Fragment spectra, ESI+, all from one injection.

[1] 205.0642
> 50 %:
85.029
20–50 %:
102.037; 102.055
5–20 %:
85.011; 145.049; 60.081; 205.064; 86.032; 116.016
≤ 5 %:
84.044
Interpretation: Composition C7H13N2O3S+; not identified further. Class: Carboxylic acids and derivatives. (p = 0.99). Observed at 23 s.
Peak assignments: 60.081: C3H10N+; 85.011: C4H5S+; 85.029: C4H5O2+; 102.037: C4H8NS+; 102.055: C4H8NO2+; 116.016: C4H6NOS+ (loss of C3H7NO2); 205.064: C7H13N2O3S+ precursor
Possible structures for C7H12N2O3S [M+H]+ (probability): 2-[(2-methyl-1,3-thiazolidine-4-carbonyl)amino]acetic acid, CC1NC(C(=O)NCC(=O)O)CS1 (0.08); C=CSCC(N)C(=O)NCC(=O)O (in silico) (0.04); something else (0.88)

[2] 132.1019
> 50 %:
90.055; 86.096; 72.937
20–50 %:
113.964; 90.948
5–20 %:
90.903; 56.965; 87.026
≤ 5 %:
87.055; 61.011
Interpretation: C6H14NO2+; most likely C6H13NO2 as [M+H]+. No structure assigned. Class: Carboxylic acids and derivatives. (p = 0.99). Observed at 23 s.
Peak assignments: 86.096: C5H12N+ (loss of CH2O2); 90.055: C3H8NO2+ (loss of C3H6)
Possible structures for C6H13NO2 [M+H]+ (probability): 2-(propan-2-ylamino)propanoic acid, CC(C)NC(C)C(=O)O (0.26); Leucine, CC(C)CC(N)C(=O)O (0.07); something else (0.67)

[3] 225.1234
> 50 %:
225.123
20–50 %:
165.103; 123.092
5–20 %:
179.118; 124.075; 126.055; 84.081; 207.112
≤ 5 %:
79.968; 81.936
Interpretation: Composition C11H17N2O3+; not identified further. (p = 0.98). Observed at 25 s.
Peak assignments: 84.081: C5H10N+; 123.092: C7H11N2+; 124.075: C7H10NO+; 126.055: C6H8NO2+ (loss of C5H9NO); 165.103: C9H13N2O+ (loss of C2H4O2); 179.118: C10H15N2O+ (loss of CH2O2); 207.112: C11H15N2O2+ (loss of H2O); 225.123: C11H17N2O3+ precursor
Possible structures for C11H16N2O3 [M+H]+ (probability): 3-(4-acetyl-3,5-dimethylpyrazol-1-yl)butanoic acid, CC(=O)c1c(C)nn(C(C)CC(=O)O)c1C (0.19); N-[acetyl(prop-2-enyl)carbamoyl]-N-prop-2-enylacetamide, C=CCN(C(C)=O)C(=O)N(CC=C)C(C)=O (0.04); something else (0.77)

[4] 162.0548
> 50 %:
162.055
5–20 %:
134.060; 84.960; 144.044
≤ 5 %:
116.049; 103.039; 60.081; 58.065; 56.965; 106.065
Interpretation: C9H8NO2+; most likely C9H7NO2 as [M+H]+. No structure assigned. (p = 0.97). Observed at 28 s.
Peak assignments: 106.065: C7H8N+ (loss of C2O2); 116.049: C8H6N+ (loss of CH2O2); 134.060: C8H8NO+ (loss of CO); 144.044: C9H6NO+ (loss of H2O); 162.055: C9H8NO2+ precursor
Possible structures for C9H7NO2 [M+H]+ (probability): 3-hydroxy-1H-quinolin-2-one, O=c1[nH]c2ccccc2cc1O (0.21); quinoline-2,6-diol, Oc1ccc2nc(O)ccc2c1 (0.04); 2,8-Quinolinediol, O=c1ccc2cccc(O)c2[nH]1 (0.03); something else (0.72)

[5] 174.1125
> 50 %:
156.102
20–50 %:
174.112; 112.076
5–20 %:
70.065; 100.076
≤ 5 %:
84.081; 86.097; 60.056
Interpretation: C8H16NO3+; most likely C8H15NO3 as [M+H]+. No structure assigned. (p = 0.97). Observed at 31 s.
Peak assignments: 70.065: C4H8N+; 84.081: C5H10N+ (loss of C3H6O3); 86.097: C5H12N+ (loss of C3H4O3); 100.076: C5H10NO+ (loss of C3H6O2); 112.076: C6H10NO+ (loss of C2H6O2); 156.102: C8H14NO2+ (loss of H2O); 174.112: C8H16NO3+ precursor

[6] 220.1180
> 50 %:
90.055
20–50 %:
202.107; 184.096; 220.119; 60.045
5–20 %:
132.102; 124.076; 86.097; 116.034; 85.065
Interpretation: C9H17NO5, [M+H]+: pantothenic acid or an isomer (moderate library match). C(O)C(C)(C)C(O)C(=O)NCCC(=O)O. Compound class: Organic oxygen compounds / Organooxygen compounds. Observed at 32 s.
Peak assignments: 85.065: C5H9O+; 86.097: C5H12N+; 90.055: C3H8NO2+; 116.034: C4H6NO3+; 124.076: C7H10NO+ (loss of C2H8O4); 184.096: C9H14NO3+ (loss of 2 H2O); 202.107: C9H16NO4+ (loss of H2O); 220.119: C9H18NO5+ precursor

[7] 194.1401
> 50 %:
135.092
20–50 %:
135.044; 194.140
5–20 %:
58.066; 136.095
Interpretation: C9H16N5+; most likely C9H15N5 as [M+H]+. No structure assigned. (p = 0.92). Observed at 34 s.
Peak assignments: 58.066: C3H8N+; 135.092: C8H11N2+ (loss of CH5N3); 194.140: C9H16N5+ precursor

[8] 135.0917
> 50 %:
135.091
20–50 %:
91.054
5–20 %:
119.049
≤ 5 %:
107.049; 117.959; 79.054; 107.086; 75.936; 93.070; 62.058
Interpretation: Composition C8H11N2+; not identified further. (p = 0.99). Observed at 34 s.
Peak assignments: 79.054: C6H7+ (loss of C2H4N2); 91.054: C7H7+ (loss of CH4N2); 93.070: C7H9+ (loss of CH2N2); 135.091: C8H11N2+ precursor

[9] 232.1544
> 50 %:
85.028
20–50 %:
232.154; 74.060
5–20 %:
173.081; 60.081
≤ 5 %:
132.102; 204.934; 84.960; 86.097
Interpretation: CAR 4:0, C11H21NO4, [M+H]+; acylcarnitine by its class-specific fragments. Observed at 38 s.
Peak assignments: 60.081: C3H10N+; 74.060: C3H8NO+; 85.028: C4H5O2+; 173.081: C8H13O4+ (loss of C3H9N); 232.154: C11H22NO4+ precursor

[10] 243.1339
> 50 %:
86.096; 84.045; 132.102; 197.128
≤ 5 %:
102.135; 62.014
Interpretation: Composition C11H19N2O4+; not identified further. Class: Carboxylic acids and derivatives. (p = 1.00). Observed at 39 s.
Peak assignments: 84.045: C4H6NO+; 86.096: C5H12N+; 132.102: C6H14NO2+; 197.128: C10H17N2O2+ (loss of CH2O2)

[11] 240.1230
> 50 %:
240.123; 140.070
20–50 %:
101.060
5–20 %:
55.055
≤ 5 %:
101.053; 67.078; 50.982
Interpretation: Composition C12H18NO4+; not identified further. (p = 0.99). Observed at 65 s.
Peak assignments: 55.055: C4H7+; 101.060: C5H9O2+; 140.070: C7H10NO2+; 240.123: C12H18NO4+ precursor
Possible structures for C12H17NO4 [M+H]+ (probability): CCc1c(O)c(=O)ccn1CCCCC(=O)O (in silico) (0.17); something else (0.83)

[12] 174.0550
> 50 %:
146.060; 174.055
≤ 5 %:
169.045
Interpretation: C10H8NO2+; most likely C10H7NO2 as [M+H]+. No structure assigned. (p = 0.92). Observed at 69 s.
Peak assignments: 146.060: C9H8NO+ (loss of CO); 174.055: C10H8NO2+ precursor
Possible structures for C10H7NO2 [M+H]+ (probability): N-Phenylmaleimide, O=C1C=CC(=O)N1c1ccccc1 (0.24); 2-quinolinecarboxylic acid, O=C(O)c1ccc2ccccc2n1 (0.04); something else (0.72)

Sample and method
Source: Rattus
Mass spectrometer: Q Exactive
Preparation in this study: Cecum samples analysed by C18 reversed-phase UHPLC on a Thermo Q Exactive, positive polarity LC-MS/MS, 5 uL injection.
Material: cecum
Method: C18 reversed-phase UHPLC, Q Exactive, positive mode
Project: SEED - Rat Cecum
Repository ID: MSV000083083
